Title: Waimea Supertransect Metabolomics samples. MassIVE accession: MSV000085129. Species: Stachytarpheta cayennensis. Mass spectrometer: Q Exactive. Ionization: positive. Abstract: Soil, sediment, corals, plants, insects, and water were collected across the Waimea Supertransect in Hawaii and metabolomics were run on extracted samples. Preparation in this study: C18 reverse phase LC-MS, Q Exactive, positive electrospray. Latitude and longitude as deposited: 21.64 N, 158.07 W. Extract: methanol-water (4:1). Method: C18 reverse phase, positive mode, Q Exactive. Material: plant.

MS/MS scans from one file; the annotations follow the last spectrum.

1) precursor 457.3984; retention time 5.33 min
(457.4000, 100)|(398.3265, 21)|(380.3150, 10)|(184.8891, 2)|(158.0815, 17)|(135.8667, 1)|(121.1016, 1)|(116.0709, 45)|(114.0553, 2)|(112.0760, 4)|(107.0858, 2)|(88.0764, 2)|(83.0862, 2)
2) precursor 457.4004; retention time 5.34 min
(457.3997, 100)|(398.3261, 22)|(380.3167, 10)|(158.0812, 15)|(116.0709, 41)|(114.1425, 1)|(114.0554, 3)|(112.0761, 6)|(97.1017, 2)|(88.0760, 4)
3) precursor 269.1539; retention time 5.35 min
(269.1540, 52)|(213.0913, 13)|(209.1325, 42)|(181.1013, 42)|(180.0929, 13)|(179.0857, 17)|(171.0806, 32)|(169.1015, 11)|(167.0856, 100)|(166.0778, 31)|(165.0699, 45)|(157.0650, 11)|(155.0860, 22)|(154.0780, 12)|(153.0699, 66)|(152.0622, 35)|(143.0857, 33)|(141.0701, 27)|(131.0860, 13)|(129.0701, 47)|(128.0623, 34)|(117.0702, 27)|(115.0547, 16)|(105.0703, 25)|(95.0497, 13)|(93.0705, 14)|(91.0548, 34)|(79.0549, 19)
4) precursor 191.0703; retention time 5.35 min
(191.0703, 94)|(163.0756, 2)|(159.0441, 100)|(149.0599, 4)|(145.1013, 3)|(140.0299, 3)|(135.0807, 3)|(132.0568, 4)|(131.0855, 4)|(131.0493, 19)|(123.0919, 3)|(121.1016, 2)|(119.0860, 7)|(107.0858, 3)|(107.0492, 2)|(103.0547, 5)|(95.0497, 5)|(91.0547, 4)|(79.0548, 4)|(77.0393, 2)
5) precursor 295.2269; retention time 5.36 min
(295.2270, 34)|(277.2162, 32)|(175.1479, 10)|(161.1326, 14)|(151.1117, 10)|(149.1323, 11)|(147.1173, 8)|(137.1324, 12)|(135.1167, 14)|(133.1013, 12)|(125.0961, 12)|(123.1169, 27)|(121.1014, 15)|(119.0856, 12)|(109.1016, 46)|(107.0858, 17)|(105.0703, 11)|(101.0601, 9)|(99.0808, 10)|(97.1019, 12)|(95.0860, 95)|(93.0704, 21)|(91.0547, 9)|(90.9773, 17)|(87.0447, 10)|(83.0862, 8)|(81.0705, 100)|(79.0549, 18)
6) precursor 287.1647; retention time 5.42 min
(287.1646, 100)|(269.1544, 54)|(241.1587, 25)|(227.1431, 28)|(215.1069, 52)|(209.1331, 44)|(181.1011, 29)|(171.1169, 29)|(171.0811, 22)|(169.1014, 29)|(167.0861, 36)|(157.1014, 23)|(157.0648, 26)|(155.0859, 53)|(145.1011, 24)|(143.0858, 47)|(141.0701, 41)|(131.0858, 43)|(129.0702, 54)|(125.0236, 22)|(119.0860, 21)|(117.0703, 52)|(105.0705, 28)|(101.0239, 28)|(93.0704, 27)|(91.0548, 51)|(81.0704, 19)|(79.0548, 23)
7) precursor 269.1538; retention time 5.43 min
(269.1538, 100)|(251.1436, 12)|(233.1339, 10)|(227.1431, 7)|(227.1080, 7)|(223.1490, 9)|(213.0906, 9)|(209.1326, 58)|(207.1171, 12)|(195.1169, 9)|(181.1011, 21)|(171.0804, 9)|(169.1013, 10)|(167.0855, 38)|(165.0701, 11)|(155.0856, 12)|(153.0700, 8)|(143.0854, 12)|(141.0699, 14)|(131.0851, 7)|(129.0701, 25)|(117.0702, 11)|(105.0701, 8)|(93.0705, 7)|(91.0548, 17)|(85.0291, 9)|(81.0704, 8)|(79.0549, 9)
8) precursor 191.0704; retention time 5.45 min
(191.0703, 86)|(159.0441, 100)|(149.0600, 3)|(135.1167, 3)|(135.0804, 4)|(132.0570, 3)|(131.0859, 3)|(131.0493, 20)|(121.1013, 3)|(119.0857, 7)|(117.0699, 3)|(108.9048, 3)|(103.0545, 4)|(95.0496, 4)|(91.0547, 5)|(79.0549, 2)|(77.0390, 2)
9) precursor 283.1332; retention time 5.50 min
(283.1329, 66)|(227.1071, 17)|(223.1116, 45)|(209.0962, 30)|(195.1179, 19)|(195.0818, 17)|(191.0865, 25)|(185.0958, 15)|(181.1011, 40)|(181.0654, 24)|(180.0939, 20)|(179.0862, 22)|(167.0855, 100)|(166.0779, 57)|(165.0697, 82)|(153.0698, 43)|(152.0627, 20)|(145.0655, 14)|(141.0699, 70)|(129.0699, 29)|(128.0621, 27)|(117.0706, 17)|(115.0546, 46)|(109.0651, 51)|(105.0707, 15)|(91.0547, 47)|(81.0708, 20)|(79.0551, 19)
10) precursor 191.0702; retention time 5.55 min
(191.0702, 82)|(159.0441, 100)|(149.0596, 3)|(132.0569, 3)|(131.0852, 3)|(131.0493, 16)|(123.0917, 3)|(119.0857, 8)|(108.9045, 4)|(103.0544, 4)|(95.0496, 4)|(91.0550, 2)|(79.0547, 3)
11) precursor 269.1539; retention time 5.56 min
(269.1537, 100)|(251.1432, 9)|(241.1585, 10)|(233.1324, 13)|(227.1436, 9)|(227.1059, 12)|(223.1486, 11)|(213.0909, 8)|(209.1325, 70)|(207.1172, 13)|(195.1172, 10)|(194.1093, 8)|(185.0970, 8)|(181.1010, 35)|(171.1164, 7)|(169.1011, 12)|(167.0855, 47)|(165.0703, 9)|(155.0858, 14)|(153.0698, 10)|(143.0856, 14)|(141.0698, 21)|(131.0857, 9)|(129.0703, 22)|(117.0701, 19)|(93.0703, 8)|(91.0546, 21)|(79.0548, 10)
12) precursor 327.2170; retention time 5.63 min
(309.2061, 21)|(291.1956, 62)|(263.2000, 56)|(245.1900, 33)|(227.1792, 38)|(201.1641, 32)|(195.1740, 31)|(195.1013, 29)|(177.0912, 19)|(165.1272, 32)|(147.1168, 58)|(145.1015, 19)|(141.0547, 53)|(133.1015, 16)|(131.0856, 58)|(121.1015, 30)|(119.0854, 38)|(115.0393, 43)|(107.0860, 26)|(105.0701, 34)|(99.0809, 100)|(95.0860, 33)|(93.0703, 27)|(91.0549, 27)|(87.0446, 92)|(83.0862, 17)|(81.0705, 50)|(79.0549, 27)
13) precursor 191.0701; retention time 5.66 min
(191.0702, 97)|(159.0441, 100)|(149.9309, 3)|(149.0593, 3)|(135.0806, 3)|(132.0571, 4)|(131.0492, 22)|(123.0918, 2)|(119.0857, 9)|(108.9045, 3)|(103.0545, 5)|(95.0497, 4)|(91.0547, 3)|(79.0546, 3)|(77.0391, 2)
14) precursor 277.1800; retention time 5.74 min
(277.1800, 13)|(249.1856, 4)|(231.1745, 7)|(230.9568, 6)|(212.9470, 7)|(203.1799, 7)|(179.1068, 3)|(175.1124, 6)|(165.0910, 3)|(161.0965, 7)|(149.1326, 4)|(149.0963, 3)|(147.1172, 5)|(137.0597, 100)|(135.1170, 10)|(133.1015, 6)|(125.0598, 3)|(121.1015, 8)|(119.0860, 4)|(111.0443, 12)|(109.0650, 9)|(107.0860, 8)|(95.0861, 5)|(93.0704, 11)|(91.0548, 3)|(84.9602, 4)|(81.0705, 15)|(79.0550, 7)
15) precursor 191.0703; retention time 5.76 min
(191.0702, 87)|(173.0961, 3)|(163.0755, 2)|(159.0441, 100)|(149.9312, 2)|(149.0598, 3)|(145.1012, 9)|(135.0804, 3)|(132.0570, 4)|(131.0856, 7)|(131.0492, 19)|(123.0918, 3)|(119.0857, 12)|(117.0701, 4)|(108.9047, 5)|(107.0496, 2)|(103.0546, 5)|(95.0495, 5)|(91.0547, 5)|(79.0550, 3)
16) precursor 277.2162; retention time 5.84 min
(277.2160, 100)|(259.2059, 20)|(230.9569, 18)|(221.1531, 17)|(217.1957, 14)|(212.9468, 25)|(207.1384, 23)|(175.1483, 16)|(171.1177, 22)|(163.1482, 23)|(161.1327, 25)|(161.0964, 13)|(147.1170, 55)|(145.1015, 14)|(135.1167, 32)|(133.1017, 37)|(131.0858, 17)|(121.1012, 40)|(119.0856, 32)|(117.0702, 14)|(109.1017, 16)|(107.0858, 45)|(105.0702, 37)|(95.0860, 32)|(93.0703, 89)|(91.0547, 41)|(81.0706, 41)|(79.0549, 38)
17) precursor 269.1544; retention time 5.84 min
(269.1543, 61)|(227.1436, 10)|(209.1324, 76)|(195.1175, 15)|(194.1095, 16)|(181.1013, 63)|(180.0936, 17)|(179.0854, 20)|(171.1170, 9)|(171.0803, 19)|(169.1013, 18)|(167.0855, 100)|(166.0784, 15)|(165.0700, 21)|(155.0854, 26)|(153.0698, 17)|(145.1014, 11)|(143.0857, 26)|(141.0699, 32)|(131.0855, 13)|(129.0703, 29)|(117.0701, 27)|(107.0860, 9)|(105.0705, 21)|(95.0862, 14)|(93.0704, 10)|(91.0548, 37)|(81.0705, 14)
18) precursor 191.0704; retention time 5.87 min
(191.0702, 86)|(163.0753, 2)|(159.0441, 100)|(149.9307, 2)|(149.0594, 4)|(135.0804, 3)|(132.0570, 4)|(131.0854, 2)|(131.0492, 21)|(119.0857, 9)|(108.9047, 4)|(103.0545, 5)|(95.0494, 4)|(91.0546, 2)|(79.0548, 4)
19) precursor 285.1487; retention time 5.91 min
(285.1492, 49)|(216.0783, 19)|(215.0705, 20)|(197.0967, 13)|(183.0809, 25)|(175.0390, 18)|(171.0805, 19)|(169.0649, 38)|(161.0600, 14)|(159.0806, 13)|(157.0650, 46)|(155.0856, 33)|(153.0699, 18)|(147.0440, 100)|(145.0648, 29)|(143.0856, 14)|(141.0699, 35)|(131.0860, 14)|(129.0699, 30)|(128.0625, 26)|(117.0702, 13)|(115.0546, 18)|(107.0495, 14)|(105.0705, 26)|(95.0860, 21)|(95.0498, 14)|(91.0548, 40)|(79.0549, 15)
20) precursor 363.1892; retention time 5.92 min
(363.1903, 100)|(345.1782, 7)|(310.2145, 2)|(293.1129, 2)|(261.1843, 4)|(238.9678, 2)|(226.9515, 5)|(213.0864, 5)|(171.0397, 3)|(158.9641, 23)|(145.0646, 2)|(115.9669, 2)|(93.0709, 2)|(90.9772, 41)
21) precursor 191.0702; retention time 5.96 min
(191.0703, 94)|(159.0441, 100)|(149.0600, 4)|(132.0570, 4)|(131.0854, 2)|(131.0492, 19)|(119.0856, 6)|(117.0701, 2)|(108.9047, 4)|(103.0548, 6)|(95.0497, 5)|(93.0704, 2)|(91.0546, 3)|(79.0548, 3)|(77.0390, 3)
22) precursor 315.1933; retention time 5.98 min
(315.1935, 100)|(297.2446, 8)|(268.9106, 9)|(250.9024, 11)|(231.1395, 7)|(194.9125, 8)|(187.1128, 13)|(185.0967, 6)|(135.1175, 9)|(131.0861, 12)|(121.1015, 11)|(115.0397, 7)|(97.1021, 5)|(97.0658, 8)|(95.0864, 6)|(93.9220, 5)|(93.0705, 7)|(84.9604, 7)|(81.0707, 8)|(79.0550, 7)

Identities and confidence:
1 (457.3984): Composition C26H53N2O4+; not identified further. Estimated probability 0.99.
Peak assignments: 457.4000 C26H53N2O4+ (precursor); 398.3265 C23H44NO4+ loss of C3H9N; 158.0815 C7H12NO3+; 116.0709 C5H10NO2+; 114.0553 C5H8NO2+; 112.0760 C6H10NO+
2 (457.4004): Composition C26H53N2O4+; not identified further.
Peak assignments: 457.3997 C26H53N2O4+ (precursor); 398.3261 C23H44NO4+ loss of C3H9N; 380.3167 C23H42NO3+ loss of C3H11NO; 158.0812 C7H12NO3+; 116.0709 C5H10NO2+; 114.0554 C5H8NO2+; 112.0761 C6H10NO+; 97.1017 C7H13+; 88.0760 C4H10NO+
3 (269.1539): Ion formula probably C18H21O2+. Estimated probability 0.79.
Peak assignments: 269.1540 C18H21O2+ (precursor); 213.0913 C14H13O2+ loss of C4H8; 209.1325 C16H17+ loss of C2H4O2; 181.1013 C14H13+ loss of C4H8O2; 180.0929 C14H12+•; 179.0857 C14H11+ loss of C4H10O2; 171.0806 C12H11O+ loss of C6H10O; 169.1015 C13H13+; 167.0856 C13H11+; 166.0778 C13H10+•; 165.0699 C13H9+; 157.0650 C11H9O+; 155.0860 C12H11+; 154.0780 C12H10+•; 153.0699 C12H9+; 152.0622 C12H8+•; 143.0857 C11H11+; 141.0701 C11H9+; 131.0860 C10H11+; 129.0701 C10H9+; 128.0623 C10H8+•; 117.0702 C9H9+; 115.0547 C9H7+; 105.0703 C8H9+; 95.0497 C6H7O+; 93.0705 C7H9+; 91.0548 C7H7+; 79.0549 C6H7+
4 (191.0703): Composition C11H11O3+; not identified further. Estimated probability 1.00.
Peak assignments: 191.0703 C11H11O3+ (precursor); 159.0441 C10H7O2+ loss of CH4O; 131.0493 C9H7O+ loss of C2H4O2; 119.0860 C9H11+ loss of C2O3; 103.0547 C8H7+ loss of C3H4O3; 95.0497 C6H7O+ loss of C5H4O2; 91.0547 C7H7+
5 (295.2269): Composition C18H31O3+; not identified further. Estimated probability 0.99.
Peak assignments: 295.2270 C18H31O3+ (precursor); 277.2162 C18H29O2+ loss of H2O; 175.1479 C13H19+; 161.1326 C12H17+; 151.1117 C10H15O+; 149.1323 C11H17+; 147.1173 C11H15+; 137.1324 C10H17+; 135.1167 C10H15+; 133.1013 C10H13+; 125.0961 C8H13O+; 123.1169 C9H15+; 121.1014 C9H13+; 119.0856 C9H11+; 109.1016 C8H13+; 107.0858 C8H11+; 105.0703 C8H9+; 101.0601 C5H9O2+; 99.0808 C6H11O+; 97.1019 C7H13+; 95.0860 C7H11+; 93.0704 C7H9+; 91.0547 C7H7+; 87.0447 C4H7O2+; 83.0862 C6H11+; 81.0705 C6H9+; 79.0549 C6H7+
6 (287.1647): Composition C18H23O3+; not identified further. Estimated probability 1.00.
Peak assignments: 287.1646 C18H23O3+ (precursor); 269.1544 C18H21O2+ loss of H2O; 241.1587 C17H21O+ loss of CH2O2; 227.1431 C16H19O+ loss of C2H4O2; 215.1069 C14H15O2+ loss of C4H8O; 209.1331 C16H17+ loss of C2H6O3; 181.1011 C14H13+; 171.1169 C13H15+; 171.0811 C12H11O+; 169.1014 C13H13+; 167.0861 C13H11+; 157.1014 C12H13+; 157.0648 C11H9O+; 155.0859 C12H11+; 145.1011 C11H13+; 143.0858 C11H11+; 141.0701 C11H9+; 131.0858 C10H11+; 129.0702 C10H9+; 125.0236 C6H5O3+; 119.0860 C9H11+; 117.0703 C9H9+; 105.0705 C8H9+; 101.0239 C4H5O3+; 93.0704 C7H9+; 91.0548 C7H7+; 81.0704 C6H9+; 79.0548 C6H7+
7 (269.1538): Composition C18H21O2+; not identified further. Estimated probability 1.00.
Peak assignments: 269.1538 C18H21O2+ (precursor); 251.1436 C18H19O+ loss of H2O; 233.1339 C18H17+ loss of 2 H2O; 227.1431 C16H19O+ loss of C2H2O; 227.1080 C15H15O2+ loss of C3H6; 223.1490 C17H19+ loss of CH2O2; 213.0906 C14H13O2+ loss of C4H8; 209.1326 C16H17+ loss of C2H4O2; 207.1171 C16H15+ loss of C2H6O2; 195.1169 C15H15+ loss of C3H6O2; 181.1011 C14H13+ loss of C4H8O2; 171.0804 C12H11O+ loss of C6H10O; 169.1013 C13H13+; 167.0855 C13H11+; 165.0701 C13H9+; 155.0856 C12H11+; 153.0700 C12H9+; 143.0854 C11H11+; 141.0699 C11H9+; 131.0851 C10H11+; 129.0701 C10H9+; 117.0702 C9H9+; 105.0701 C8H9+; 93.0705 C7H9+; 91.0548 C7H7+; 85.0291 C4H5O2+; 81.0704 C6H9+; 79.0549 C6H7+
8 (191.0704): Composition C11H11O3+; not identified further.
Peak assignments: 191.0703 C11H11O3+ (precursor); 159.0441 C10H7O2+ loss of CH4O; 131.0493 C9H7O+ loss of C2H4O2; 119.0857 C9H11+ loss of C2O3; 103.0545 C8H7+ loss of C3H4O3; 95.0496 C6H7O+ loss of C5H4O2; 91.0547 C7H7+
9 (283.1332): Composition C18H19O3+; not identified further.
Peak assignments: 283.1329 C18H19O3+ (precursor); 227.1071 C15H15O2+ loss of C3H4O; 223.1116 C16H15O+ loss of C2H4O2; 209.0962 C15H13O+ loss of C3H6O2; 195.1179 C15H15+ loss of C3H4O3; 195.0818 C14H11O+ loss of C4H8O2; 191.0865 C15H11+ loss of C3H8O3; 185.0958 C13H13O+ loss of C5H6O2; 181.1011 C14H13+; 181.0654 C13H9O+; 180.0939 C14H12+•; 179.0862 C14H11+; 167.0855 C13H11+; 166.0779 C13H10+•; 165.0697 C13H9+; 153.0698 C12H9+; 152.0627 C12H8+•; 145.0655 C10H9O+; 141.0699 C11H9+; 129.0699 C10H9+; 128.0621 C10H8+•; 117.0706 C9H9+; 115.0546 C9H7+; 109.0651 C7H9O+; 105.0707 C8H9+; 91.0547 C7H7+; 81.0708 C6H9+; 79.0551 C6H7+
10 (191.0702): Composition C11H11O3+; not identified further. Estimated probability 1.00.
Peak assignments: 191.0702 C11H11O3+ (precursor); 159.0441 C10H7O2+ loss of CH4O; 131.0493 C9H7O+ loss of C2H4O2; 119.0857 C9H11+ loss of C2O3; 103.0544 C8H7+ loss of C3H4O3; 95.0496 C6H7O+ loss of C5H4O2
11 (269.1539): Composition C18H21O2+; not identified further. Estimated probability 1.00.
Peak assignments: 269.1537 C18H21O2+ (precursor); 251.1432 C18H19O+ loss of H2O; 241.1585 C17H21O+ loss of CO; 233.1324 C18H17+ loss of 2 H2O; 227.1436 C16H19O+ loss of C2H2O; 223.1486 C17H19+ loss of CH2O2; 213.0909 C14H13O2+ loss of C4H8; 209.1325 C16H17+ loss of C2H4O2; 207.1172 C16H15+ loss of C2H6O2; 195.1172 C15H15+ loss of C3H6O2; 194.1093 C15H14+•; 185.0970 C13H13O+ loss of C5H8O; 181.1010 C14H13+ loss of C4H8O2; 171.1164 C13H15+ loss of C5H6O2; 169.1011 C13H13+; 167.0855 C13H11+; 165.0703 C13H9+; 155.0858 C12H11+; 153.0698 C12H9+; 143.0856 C11H11+; 141.0698 C11H9+; 131.0857 C10H11+; 129.0703 C10H9+; 117.0701 C9H9+; 93.0703 C7H9+; 91.0546 C7H7+; 79.0548 C6H7+
12 (327.2170): Ion formula probably C18H31O5+. Estimated probability 0.88.
Peak assignments: 309.2061 C18H29O4+ loss of H2O; 291.1956 C18H27O3+ loss of 2 H2O; 263.2000 C17H27O2+ loss of CH2O2 + H2O; 245.1900 C17H25O+ loss of CH6O4; 227.1792 C17H23+; 201.1641 C15H21+; 195.1740 C13H23O+; 195.1013 C11H15O3+; 177.0912 C11H13O2+; 165.1272 C11H17O+; 147.1168 C11H15+; 145.1015 C11H13+; 141.0547 C7H9O3+; 133.1015 C10H13+; 131.0856 C10H11+; 121.1015 C9H13+; 119.0854 C9H11+; 115.0393 C5H7O3+; 107.0860 C8H11+; 105.0701 C8H9+; 99.0809 C6H11O+; 95.0860 C7H11+; 93.0703 C7H9+; 91.0549 C7H7+; 87.0446 C4H7O2+; 83.0862 C6H11+; 81.0705 C6H9+; 79.0549 C6H7+
13 (191.0701): Composition C11H11O3+; not identified further.
Peak assignments: 191.0702 C11H11O3+ (precursor); 159.0441 C10H7O2+ loss of CH4O; 131.0492 C9H7O+ loss of C2H4O2; 119.0857 C9H11+ loss of C2O3; 103.0545 C8H7+ loss of C3H4O3
14 (277.1800): Composition C17H25O3+; not identified further.
Peak assignments: 277.1800 C17H25O3+ (precursor); 249.1856 C16H25O2+ loss of CO; 231.1745 C16H23O+ loss of CH2O2; 203.1799 C15H23+ loss of C2H2O3; 175.1124 C12H15O+; 161.0965 C11H13O+; 149.1326 C11H17+; 147.1172 C11H15+; 137.0597 C8H9O2+; 135.1170 C10H15+; 133.1015 C10H13+; 121.1015 C9H13+; 119.0860 C9H11+; 111.0443 C6H7O2+; 109.0650 C7H9O+; 107.0860 C8H11+; 95.0861 C7H11+; 93.0704 C7H9+; 81.0705 C6H9+; 79.0550 C6H7+
15 (191.0703): Composition C11H11O3+; not identified further.
Peak assignments: 191.0702 C11H11O3+ (precursor); 159.0441 C10H7O2+ loss of CH4O; 131.0492 C9H7O+ loss of C2H4O2; 119.0857 C9H11+ loss of C2O3; 117.0701 C9H9+ loss of C2H2O3; 103.0546 C8H7+ loss of C3H4O3; 95.0495 C6H7O+ loss of C5H4O2; 91.0547 C7H7+
16 (277.2162): Composition C18H29O2+; not identified further. Estimated probability 1.00.
Peak assignments: 277.2160 C18H29O2+ (precursor); 259.2059 C18H27O+ loss of H2O; 217.1957 C16H25+ loss of C2H4O2; 207.1384 C13H19O2+ loss of C5H10; 175.1483 C13H19+; 163.1482 C12H19+; 161.1327 C12H17+; 161.0964 C11H13O+; 147.1170 C11H15+; 145.1015 C11H13+; 135.1167 C10H15+; 133.1017 C10H13+; 131.0858 C10H11+; 121.1012 C9H13+; 119.0856 C9H11+; 117.0702 C9H9+; 109.1017 C8H13+; 107.0858 C8H11+; 105.0702 C8H9+; 95.0860 C7H11+; 93.0703 C7H9+; 91.0547 C7H7+; 81.0706 C6H9+; 79.0549 C6H7+
17 (269.1544): Composition C18H21O2+; not identified further.
Peak assignments: 269.1543 C18H21O2+ (precursor); 227.1436 C16H19O+ loss of C2H2O; 209.1324 C16H17+ loss of C2H4O2; 195.1175 C15H15+ loss of C3H6O2; 194.1095 C15H14+•; 181.1013 C14H13+ loss of C4H8O2; 180.0936 C14H12+•; 179.0854 C14H11+ loss of C4H10O2; 171.1170 C13H15+ loss of C5H6O2; 171.0803 C12H11O+ loss of C6H10O; 169.1013 C13H13+; 167.0855 C13H11+; 166.0784 C13H10+•; 165.0700 C13H9+; 155.0854 C12H11+; 153.0698 C12H9+; 145.1014 C11H13+; 143.0857 C11H11+; 141.0699 C11H9+; 131.0855 C10H11+; 129.0703 C10H9+; 117.0701 C9H9+; 107.0860 C8H11+; 105.0705 C8H9+; 95.0862 C7H11+; 93.0704 C7H9+; 91.0548 C7H7+; 81.0705 C6H9+
18 (191.0704): Composition C11H11O3+; not identified further. Estimated probability 1.00.
Peak assignments: 191.0702 C11H11O3+ (precursor); 159.0441 C10H7O2+ loss of CH4O; 131.0492 C9H7O+ loss of C2H4O2; 119.0857 C9H11+ loss of C2O3; 103.0545 C8H7+ loss of C3H4O3
19 (285.1487): Composition C18H21O3+; not identified further.
Peak assignments: 285.1492 C18H21O3+ (precursor); 216.0783 C13H12O3+•; 215.0705 C13H11O3+ loss of C5H10; 197.0967 C14H13O+ loss of C4H8O2; 183.0809 C13H11O+; 175.0390 C10H7O3+; 171.0805 C12H11O+; 169.0649 C12H9O+; 161.0600 C10H9O2+; 159.0806 C11H11O+; 157.0650 C11H9O+; 155.0856 C12H11+; 153.0699 C12H9+; 147.0440 C9H7O2+; 145.0648 C10H9O+; 143.0856 C11H11+; 141.0699 C11H9+; 131.0860 C10H11+; 129.0699 C10H9+; 128.0625 C10H8+•; 117.0702 C9H9+; 115.0546 C9H7+; 107.0495 C7H7O+; 105.0705 C8H9+; 95.0860 C7H11+; 95.0498 C6H7O+; 91.0548 C7H7+; 79.0549 C6H7+
20 (363.1892): No annotation.
21 (191.0702): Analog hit: Sinapyl alcohol | COc1cc(C=CCO)cc(OC)c1O | [M+H-H2O]+ | delta -2.0157 | -H2. That gives C11H11O3+. The formula is firmer than the structure.
Peak assignments: 191.0703 C11H11O3+ (precursor); 159.0441 C10H7O2+ loss of CH4O; 149.0600 C9H9O2+ loss of C2H2O; 131.0492 C9H7O+ loss of C2H4O2; 119.0856 C9H11+ loss of C2O3; 117.0701 C9H9+ loss of C2H2O3; 103.0548 C8H7+ loss of C3H4O3; 95.0497 C6H7O+ loss of C5H4O2; 93.0704 C7H9+ loss of C4H2O3; 91.0546 C7H7+; 79.0548 C6H7+; 77.0390 C6H5+
22 (315.1933): Composition C18H28NaO3+; not identified further. This ion alone may not settle the call. Estimated probability 0.97.
Peak assignments: 315.1935 C18H28NaO3+ (precursor); 231.1395 C15H19O2+ loss of C3H9NaO; 187.1128 C13H15O+; 135.1175 C10H15+; 131.0861 C10H11+; 121.1015 C9H13+; 115.0397 C5H7O3+; 97.1021 C7H13+; 97.0658 C6H9O+; 95.0864 C7H11+; 93.0705 C7H9+; 81.0707 C6H9+; 79.0550 C6H7+
